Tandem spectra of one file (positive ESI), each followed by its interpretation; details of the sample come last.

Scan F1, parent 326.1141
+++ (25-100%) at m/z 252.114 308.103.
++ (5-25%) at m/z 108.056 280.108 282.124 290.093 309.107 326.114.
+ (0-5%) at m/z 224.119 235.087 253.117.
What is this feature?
Likely formula C17H15N3O4 ([M+H]+, ion C17H16N3O4+). (p = 0.75). Eluted at 3.6 min.
Peaks: 326.114 C17H16N3O4+ (precursor); 308.103 C17H14N3O3+ (H2O lost); 290.093 C17H12N3O2+ (2 H2O lost); 282.124 C16H16N3O2+ (CO2 lost); 280.108 C16H14N3O2+ (CH2O2 lost); 252.114 C15H14N3O+ (C2H2O3 lost); 108.056 C5H6N3+

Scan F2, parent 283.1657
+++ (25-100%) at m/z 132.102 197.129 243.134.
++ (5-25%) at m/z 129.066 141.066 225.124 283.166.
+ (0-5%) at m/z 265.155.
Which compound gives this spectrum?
Ion formula probably C14H23N2O4+. (p = 0.80). Eluted at 2.1 min.
Peaks: 283.166 C14H23N2O4+ (precursor); 243.134 C11H19N2O4+ (C3H4 lost); 225.124 C11H17N2O3+ (C3H6O lost); 197.129 C10H17N2O2+ (C4H6O2 lost); 141.066 C6H9N2O2+; 132.102 C6H14NO2+; 129.066 C5H9N2O2+

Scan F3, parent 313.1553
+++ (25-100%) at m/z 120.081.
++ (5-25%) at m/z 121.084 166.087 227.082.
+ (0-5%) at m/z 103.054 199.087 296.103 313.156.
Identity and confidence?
Phe-Phe, NC(Cc1ccccc1)C(=O)NC(Cc1ccccc1)C(=O)O or a close isomer (C18H20N2O3, [M+H]+). Likely class: Carboxylic acids and derivatives. (p = 0.94). Eluted at 2.8 min.
Chance of each structure for C18H20N2O3 [M+H]+: Phe-Phe, NC(Cc1ccccc1)C(=O)NC(Cc1ccccc1)C(=O)O 0.94; none of these 0.06
Peaks: 313.156 C18H21N2O3+ (precursor); 227.082 C13H11N2O2+ (C5H10O lost); 166.087 C9H12NO2+

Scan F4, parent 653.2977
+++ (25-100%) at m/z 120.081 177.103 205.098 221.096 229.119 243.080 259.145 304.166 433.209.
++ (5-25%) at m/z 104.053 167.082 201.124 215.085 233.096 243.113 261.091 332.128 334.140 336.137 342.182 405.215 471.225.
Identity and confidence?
Likely formula C29H44N6O9S ([M+H]+, ion C29H45N6O9S+). Likely class: Carboxylic acids and derivatives. (p = 0.99). Eluted at 2.9 min.
Peaks: 304.166 C16H22N3O3+; 259.145 C15H19N2O2+; 229.119 C10H17N2O4+; 205.098 C11H13N2O2+; 201.124 C9H17N2O3+; 177.103 C10H13N2O+; 167.082 C8H11N2O2+; 104.053 C4H10NS+

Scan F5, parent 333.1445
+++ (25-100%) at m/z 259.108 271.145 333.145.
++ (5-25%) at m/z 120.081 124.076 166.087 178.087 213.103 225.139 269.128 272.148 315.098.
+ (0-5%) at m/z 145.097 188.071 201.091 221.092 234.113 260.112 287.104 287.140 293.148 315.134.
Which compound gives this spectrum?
Likely formula C17H20N2O5 ([M+H]+, ion C17H21N2O5+). (p = 0.85). Eluted at 2.8 min.
Peaks: 333.145 C17H21N2O5+ (precursor); 315.134 C17H19N2O4+ (H2O lost); 287.140 C16H19N2O3+ (CH2O2 lost); 271.145 C16H19N2O2+ (CH2O3 lost); 269.128 C16H17N2O2+ (CH2O2 + H2O lost); 259.108 C14H15N2O3+ (C3H6O2 lost); 225.139 C15H17N2+; 221.092 C11H13N2O3+; 213.103 C13H13N2O+; 178.087 C10H12NO2+; 166.087 C9H12NO2+; 124.076 C7H10NO+

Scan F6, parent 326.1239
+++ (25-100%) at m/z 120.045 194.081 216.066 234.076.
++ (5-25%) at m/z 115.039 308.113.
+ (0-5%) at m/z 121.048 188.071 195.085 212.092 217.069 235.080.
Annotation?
Likely formula C15H19NO7 ([M+H]+, ion C15H20NO7+). Likely class: Benzene and substituted derivatives. (p = 1.00). Eluted at 3.0 min.
Chance of each structure for C15H19NO7 [M+H]+: O=C(O)CCCC(=O)Nc1ccccc1C(=O)OCC(O)CO (in silico) 0.21; none of these 0.79
Peaks: 308.113 C15H18NO6+ (H2O lost); 234.076 C12H12NO4+ (C3H8O3 lost); 216.066 C12H10NO3+; 194.081 C10H12NO3+; 120.045 C7H6NO+; 115.039 C5H7O3+

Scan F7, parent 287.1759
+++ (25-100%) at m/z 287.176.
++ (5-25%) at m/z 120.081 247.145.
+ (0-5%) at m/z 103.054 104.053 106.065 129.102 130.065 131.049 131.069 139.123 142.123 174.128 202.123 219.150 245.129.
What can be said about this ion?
Composition C17H23N2O2+; not identified further. (p = 0.96). Eluted at 3.3 min.
Peaks: 287.176 C17H23N2O2+ (precursor); 247.145 C14H19N2O2+ (C3H4 lost); 219.150 C13H19N2O+ (C4H4O lost); 202.123 C13H16NO+ (C4H7NO lost); 174.128 C12H16N+; 139.123 C8H15N2+; 130.065 C9H8N+; 129.102 C6H13N2O+; 103.054 C8H7+

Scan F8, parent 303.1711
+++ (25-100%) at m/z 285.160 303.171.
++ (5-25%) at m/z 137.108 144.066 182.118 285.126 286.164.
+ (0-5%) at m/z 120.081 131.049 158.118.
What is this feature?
Likely formula C17H22N2O3 ([M+H]+, ion C17H23N2O3+). (p = 0.80). Eluted at 2.9 min.
Peaks: 303.171 C17H23N2O3+ (precursor); 285.160 C17H21N2O2+ (H2O lost); 182.118 C10H16NO2+; 144.066 C6H10NO3+; 137.108 C8H13N2+

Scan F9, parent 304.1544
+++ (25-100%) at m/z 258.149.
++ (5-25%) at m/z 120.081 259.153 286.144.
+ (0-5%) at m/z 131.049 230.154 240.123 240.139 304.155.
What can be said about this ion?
Likely formula C17H21NO4 ([M+H]+, ion C17H22NO4+). Likely class: Carboxylic acids and derivatives. (p = 0.96). Eluted at 4.4 min.
Peaks: 304.155 C17H22NO4+ (precursor); 286.144 C17H20NO3+ (H2O lost); 258.149 C16H20NO2+ (CH2O2 lost); 230.154 C15H20NO+ (C2H2O3 lost)

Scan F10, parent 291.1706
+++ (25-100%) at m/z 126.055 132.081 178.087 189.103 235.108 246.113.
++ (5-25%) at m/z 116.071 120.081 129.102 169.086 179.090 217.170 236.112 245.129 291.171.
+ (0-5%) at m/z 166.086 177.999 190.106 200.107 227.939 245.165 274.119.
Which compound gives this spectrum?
Likely formula C16H22N2O3 ([M+H]+, ion C16H23N2O3+). (p = 0.86). Eluted at 3.1 min.
Peaks: 291.171 C16H23N2O3+ (precursor); 246.113 C14H16NO3+ (C2H7N lost); 245.165 C15H21N2O+ (CH2O2 lost); 245.129 C14H17N2O2+ (C2H6O lost); 235.108 C12H15N2O3+ (C4H8 lost); 217.170 C14H21N2+ (C2H2O3 lost); 200.107 C13H14NO+ (C3H9NO2 lost); 189.103 C11H13N2O+; 178.087 C10H12NO2+; 169.086 C9H13O3+; 166.086 C9H12NO2+; 132.081 C9H10N+; 129.102 C6H13N2O+; 126.055 C6H8NO2+; 116.071 C5H10NO2+

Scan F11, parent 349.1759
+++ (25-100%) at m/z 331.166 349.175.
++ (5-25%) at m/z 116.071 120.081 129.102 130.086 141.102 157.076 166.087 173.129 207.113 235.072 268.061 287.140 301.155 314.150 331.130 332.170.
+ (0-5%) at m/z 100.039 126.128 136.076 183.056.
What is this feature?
Likely formula C18H24N2O5 ([M+H]+, ion C18H25N2O5+). (p = 0.85). Eluted at 2.0 min.
Chance of each structure for C18H24N2O5 [M+H]+: Enalaprilat, CC(NC(CCc1ccccc1)C(=O)O)C(=O)N1CCCC1C(=O)O 0.44; Funebrine, CC1OC(=O)C(N=Cc2ccc(CO)n2C2C(=O)OC(C)C2C)C1C 0.09; none of these 0.47
Peaks: 349.175 C18H25N2O5+ (precursor); 331.166 C18H23N2O4+ (H2O lost); 301.155 C17H21N2O3+ (CH4O2 lost); 287.140 C16H19N2O3+ (C2H6O2 lost); 235.072 C11H11N2O4+; 207.113 C11H15N2O2+; 173.129 C8H17N2O2+; 166.087 C9H12NO2+; 157.076 C10H9N2+; 141.102 C7H13N2O+; 130.086 C6H12NO2+; 129.102 C6H13N2O+; 126.128 C8H16N+; 116.071 C5H10NO2+; 100.039 C4H6NO2+

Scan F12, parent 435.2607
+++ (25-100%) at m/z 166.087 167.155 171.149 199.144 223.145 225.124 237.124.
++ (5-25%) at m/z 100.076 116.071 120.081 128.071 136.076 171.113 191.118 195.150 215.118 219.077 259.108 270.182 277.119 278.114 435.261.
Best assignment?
Likely formula C22H34N4O5 ([M+H]+, ion C22H35N4O5+). Likely class: Polypeptides. (p = 0.96). Eluted at 2.7 min.
Chance of each structure for C22H34N4O5 [M+H]+: CC(NC(=O)C(NC(=O)C(N)C(C)C)C(C)C)C(=O)NC(Cc1ccccc1)C(=O)O (in silico) 0.10; none of these 0.90
Peaks: 435.261 C22H35N4O5+ (precursor); 278.114 C13H16N3O4+; 277.119 C14H17N2O4+; 270.182 C13H24N3O3+; 259.108 C14H15N2O3+; 237.124 C12H17N2O3+; 225.124 C11H17N2O3+; 223.145 C12H19N2O2+; 219.077 C11H11N2O3+; 215.118 C13H15N2O+; 199.144 C10H19N2O2+; 195.150 C11H19N2O+; 191.118 C11H15N2O+; 171.149 C9H19N2O+; 171.113 C8H15N2O2+; 167.155 C10H19N2+; 166.087 C9H12NO2+; 136.076 C8H10NO+; 128.071 C6H10NO2+; 116.071 C5H10NO2+; 100.076 C5H10NO+

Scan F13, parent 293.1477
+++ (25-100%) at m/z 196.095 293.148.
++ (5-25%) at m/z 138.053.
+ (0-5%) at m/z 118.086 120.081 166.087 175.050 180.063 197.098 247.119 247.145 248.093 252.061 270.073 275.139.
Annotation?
Likely formula C13H22N2O4 ([M+Na]+, ion C13H22N2NaO4+). Likely class: Carboxylic acids and derivatives. This ion alone may not settle the call. (p = 0.92). Eluted at 2.7 min.
Peaks: 293.148 C13H22N2NaO4+ (precursor); 196.095 C8H15NNaO3+ (C5H7NO lost); 166.087 C9H12NO2+; 138.053 C5H9NNaO2+; 118.086 C5H12NO2+

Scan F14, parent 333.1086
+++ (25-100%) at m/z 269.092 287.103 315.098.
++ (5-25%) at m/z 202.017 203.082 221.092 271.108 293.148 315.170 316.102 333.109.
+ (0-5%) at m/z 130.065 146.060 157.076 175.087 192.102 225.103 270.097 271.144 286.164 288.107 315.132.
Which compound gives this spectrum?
Likely formula C16H16N2O6 ([M+H]+, ion C16H17N2O6+). (p = 0.86). Eluted at 2.7 min.
Chance of each structure for C16H16N2O6 [M+H]+: O=C(O)CCC(=O)C(=O)NC(Cc1c[nH]c2ccccc12)C(=O)O (in silico) 0.07; O=C(O)CCC1(C(=O)O)NC(C(=O)O)Cc2c1[nH]c1ccccc21 0.04; none of these 0.89
Peaks: 333.109 C16H17N2O6+ (precursor); 315.098 C16H15N2O5+ (H2O lost); 287.103 C15H15N2O4+ (CH2O2 lost); 271.108 C15H15N2O3+ (CH2O3 lost); 269.092 C15H13N2O3+ (CH2O2 + H2O lost); 225.103 C14H13N2O+; 221.092 C11H13N2O3+; 203.082 C11H11N2O2+; 157.076 C10H9N2+

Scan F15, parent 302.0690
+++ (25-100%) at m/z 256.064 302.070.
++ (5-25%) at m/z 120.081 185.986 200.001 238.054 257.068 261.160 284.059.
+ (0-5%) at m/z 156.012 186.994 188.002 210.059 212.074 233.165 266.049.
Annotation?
Likely formula C12H15NO6S ([M+H]+, ion C12H16NO6S+). (p = 0.97). Eluted at 3.9 min.
Peaks: 302.070 C12H16NO6S+ (precursor); 284.059 C12H14NO5S+ (H2O lost); 256.064 C11H14NO4S+ (CH2O2 lost); 238.054 C11H12NO3S+ (CH2O2 + H2O lost); 212.074 C10H14NO2S+ (C2H2O4 lost); 210.059 C10H12NO2S+ (C2H4O4 lost); 200.001 C7H6NO4S+; 185.986 C6H4NO4S+

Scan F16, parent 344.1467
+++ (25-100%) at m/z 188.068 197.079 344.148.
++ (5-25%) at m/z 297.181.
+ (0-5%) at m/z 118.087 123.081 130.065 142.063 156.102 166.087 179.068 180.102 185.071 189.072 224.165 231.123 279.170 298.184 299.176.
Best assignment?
Likely formula C17H23NO5 ([M+Na]+, ion C17H23NNaO5+). Likely class: Carboxylic acids and derivatives. This ion alone may not settle the call. (p = 0.92). Eluted at 4.4 min.
Peaks: 344.148 C17H23NNaO5+ (precursor); 224.165 C13H22NO2+; 197.079 C8H14NaO4+; 188.068 C9H11NNaO2+; 123.081 C8H11O+

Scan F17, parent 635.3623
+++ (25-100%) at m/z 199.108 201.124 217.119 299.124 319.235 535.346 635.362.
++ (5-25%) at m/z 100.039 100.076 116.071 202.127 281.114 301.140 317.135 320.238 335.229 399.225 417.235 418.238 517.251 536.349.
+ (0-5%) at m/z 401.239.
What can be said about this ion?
Likely formula C27H50N6O11 ([M+H]+, ion C27H51N6O11+). Likely class: Fatty Acyls. (p = 0.98). Eluted at 2.0 min.
Peaks: 635.362 C27H51N6O11+ (precursor); 535.346 C23H47N6O8+; 517.251 C22H37N4O10+; 399.225 C18H31N4O6+; 335.229 C14H31N4O5+; 319.235 C14H31N4O4+; 301.140 C13H21N2O6+; 299.124 C13H19N2O6+; 281.114 C13H17N2O5+; 217.119 C9H17N2O4+; 201.124 C9H17N2O3+; 199.108 C9H15N2O3+; 116.071 C5H10NO2+; 100.076 C5H10NO+; 100.039 C4H6NO2+

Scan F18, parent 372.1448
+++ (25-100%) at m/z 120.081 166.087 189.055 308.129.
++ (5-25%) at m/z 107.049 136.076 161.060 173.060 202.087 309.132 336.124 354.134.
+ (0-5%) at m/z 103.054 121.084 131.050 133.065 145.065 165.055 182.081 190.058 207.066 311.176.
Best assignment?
Likely formula C20H21NO6 ([M+H]+, ion C20H22NO6+). Likely class: Carboxylic acids and derivatives. (p = 1.00). Eluted at 3.7 min.
Peaks: 354.134 C20H20NO5+ (H2O lost); 336.124 C20H18NO4+ (2 H2O lost); 308.129 C19H18NO3+ (CH2O2 + H2O lost); 202.087 C12H12NO2+; 189.055 C11H9O3+; 173.060 C11H9O2+; 166.087 C9H12NO2+; 165.055 C9H9O3+; 161.060 C10H9O2+; 136.076 C8H10NO+; 107.049 C7H7O+

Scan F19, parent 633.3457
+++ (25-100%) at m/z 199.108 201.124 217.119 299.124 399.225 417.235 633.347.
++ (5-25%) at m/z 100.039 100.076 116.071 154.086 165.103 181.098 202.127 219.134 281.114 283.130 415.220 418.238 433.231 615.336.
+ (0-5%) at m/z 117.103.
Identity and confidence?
Likely formula C27H48N6O11 ([M+H]+, ion C27H49N6O11+). Likely class: Macrolactams. (p = 0.99). Eluted at 2.3 min.
Peaks: 633.347 C27H49N6O11+ (precursor); 615.336 C27H47N6O10+ (H2O lost); 433.231 C18H33N4O8+; 415.220 C18H31N4O7+; 299.124 C13H19N2O6+; 281.114 C13H17N2O5+; 219.134 C9H19N2O4+; 217.119 C9H17N2O4+; 201.124 C9H17N2O3+; 199.108 C9H15N2O3+; 181.098 C9H13N2O2+; 165.103 C9H13N2O+; 154.086 C8H12NO2+; 117.103 C5H13N2O+; 116.071 C5H10NO2+; 100.076 C5H10NO+; 100.039 C4H6NO2+

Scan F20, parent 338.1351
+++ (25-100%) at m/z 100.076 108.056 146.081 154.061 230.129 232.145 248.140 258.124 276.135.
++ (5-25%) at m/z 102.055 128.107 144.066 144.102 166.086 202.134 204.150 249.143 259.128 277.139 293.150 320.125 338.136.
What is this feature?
Ion formula probably C15H20N3O6+. (p = 0.75). Eluted at 2.1 min.
Peaks: 338.136 C15H20N3O6+ (precursor); 320.125 C15H18N3O5+ (H2O lost); 276.135 C14H18N3O3+ (CH2O3 lost); 258.124 C14H16N3O2+ (CH4O4 lost); 248.140 C13H18N3O2+ (C2H2O4 lost); 232.145 C13H18N3O+; 230.129 C13H16N3O+; 204.150 C12H18N3+; 202.134 C12H16N3+; 166.086 C9H12NO2+; 154.061 C6H8N3O2+; 146.081 C6H12NO3+; 144.102 C7H14NO2+; 144.066 C6H10NO3+; 128.107 C7H14NO+; 108.056 C5H6N3+; 102.055 C4H8NO2+; 100.076 C5H10NO+

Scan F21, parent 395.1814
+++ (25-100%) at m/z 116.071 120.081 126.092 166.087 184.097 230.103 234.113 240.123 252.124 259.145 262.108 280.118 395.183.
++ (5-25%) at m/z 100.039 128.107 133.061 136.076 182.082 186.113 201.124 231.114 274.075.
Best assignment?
Likely formula C19H26N2O7 ([M+H]+, ion C19H27N2O7+). Likely class: Carboxylic acids and derivatives. (p = 0.94). Eluted at 2.4 min.
Peaks: 395.183 C19H27N2O7+ (precursor); 280.118 C14H18NO5+; 262.108 C14H16NO4+; 259.145 C15H19N2O2+; 252.124 C13H18NO4+; 240.123 C12H18NO4+; 234.113 C13H16NO3+; 231.114 C13H15N2O2+; 230.103 C10H16NO5+; 201.124 C9H17N2O3+; 186.113 C9H16NO3+; 184.097 C9H14NO3+; 182.082 C9H12NO3+; 166.087 C9H12NO2+; 136.076 C8H10NO+; 133.061 C4H9N2O3+; 128.107 C7H14NO+; 126.092 C7H12NO+; 116.071 C5H10NO2+; 100.039 C4H6NO2+

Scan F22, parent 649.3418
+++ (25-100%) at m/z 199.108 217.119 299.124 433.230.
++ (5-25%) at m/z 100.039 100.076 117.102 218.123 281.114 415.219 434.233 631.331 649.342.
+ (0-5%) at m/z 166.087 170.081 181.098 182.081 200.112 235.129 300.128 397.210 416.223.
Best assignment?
Likely formula C27H48N6O12 ([M+H]+, ion C27H49N6O12+). Likely class: Macrolactams. (p = 0.94). Eluted at 2.0 min.
Peaks: 649.342 C27H49N6O12+ (precursor); 631.331 C27H47N6O11+ (H2O lost); 299.124 C13H19N2O6+; 281.114 C13H17N2O5+; 217.119 C9H17N2O4+; 199.108 C9H15N2O3+; 170.081 C8H12NO3+; 117.102 C5H13N2O+; 100.076 C5H10NO+; 100.039 C4H6NO2+

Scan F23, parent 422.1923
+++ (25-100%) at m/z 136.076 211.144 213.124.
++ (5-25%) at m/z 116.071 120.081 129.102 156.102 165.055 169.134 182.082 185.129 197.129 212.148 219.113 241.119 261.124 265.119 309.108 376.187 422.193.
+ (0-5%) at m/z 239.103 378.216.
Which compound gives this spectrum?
Likely formula C20H27N3O7 ([M+H]+, ion C20H28N3O7+). (p = 0.99). Eluted at 2.4 min.
Peaks: 422.193 C20H28N3O7+ (precursor); 376.187 C19H26N3O5+ (CH2O2 lost); 309.108 C14H17N2O6+; 265.119 C13H17N2O4+; 261.124 C14H17N2O3+; 241.119 C11H17N2O4+; 239.103 C11H15N2O4+; 219.113 C12H15N2O2+; 213.124 C10H17N2O3+; 211.144 C11H19N2O2+; 197.129 C10H17N2O2+; 185.129 C9H17N2O2+; 182.082 C9H12NO3+; 169.134 C9H17N2O+; 165.055 C9H9O3+; 156.102 C8H14NO2+; 136.076 C8H10NO+; 129.102 C6H13N2O+; 116.071 C5H10NO2+

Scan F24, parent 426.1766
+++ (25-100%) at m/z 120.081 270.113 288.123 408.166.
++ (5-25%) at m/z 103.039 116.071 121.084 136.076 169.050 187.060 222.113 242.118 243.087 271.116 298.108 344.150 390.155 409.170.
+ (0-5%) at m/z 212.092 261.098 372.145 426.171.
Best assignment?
Likely formula C20H27NO9 ([M+H]+, ion C20H28NO9+). Likely class: Carboxylic acids and derivatives. (p = 0.98). Eluted at 3.1 min.
Peaks: 408.166 C20H26NO8+ (H2O lost); 390.155 C20H24NO7+ (2 H2O lost); 372.145 C20H22NO6+ (3 H2O lost); 344.150 C19H22NO5+ (CH6O4 lost); 298.108 C17H16NO4+; 288.123 C16H18NO4+; 261.098 C11H17O7+; 243.087 C11H15O6+; 242.118 C15H16NO2+; 222.113 C12H16NO3+; 212.092 C10H14NO4+; 187.060 C8H11O5+; 169.050 C8H9O4+; 136.076 C8H10NO+; 116.071 C5H10NO2+; 103.039 C4H7O3+

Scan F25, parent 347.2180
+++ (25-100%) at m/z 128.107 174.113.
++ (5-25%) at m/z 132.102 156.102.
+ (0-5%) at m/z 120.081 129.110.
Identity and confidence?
Composition C16H31N2O6+; not identified further. Likely class: Carboxylic acids and derivatives. (p = 1.00). Eluted at 2.1 min.
Chance of each structure for C8H15NO3 [2M+H]+: N-acetyl-l-leucine, CC(=O)NC(CC(C)C)C(=O)O 0.30; N-Acetyl-allo-isoleucine, CCC(C)C(NC(C)=O)C(=O)O 0.20; N-acetyl-d-norleucine, CCCCC(NC(C)=O)C(=O)O 0.17; none of these 0.33
Peaks: 174.113 C8H16NO3+; 156.102 C8H14NO2+; 132.102 C6H14NO2+; 128.107 C7H14NO+

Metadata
Organism: Chitinophaga sp. YR573
Acquired on: Q Exactive
Preparation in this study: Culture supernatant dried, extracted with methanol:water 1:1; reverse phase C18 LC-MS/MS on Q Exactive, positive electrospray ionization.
Extract: methanol-water (1:1)
Strain: Chitinophaga sp. YR573
Material: culture supernatant
Method: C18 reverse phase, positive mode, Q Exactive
Medium: R2A
Title: Populus trees 153 microbial isolates
MassIVE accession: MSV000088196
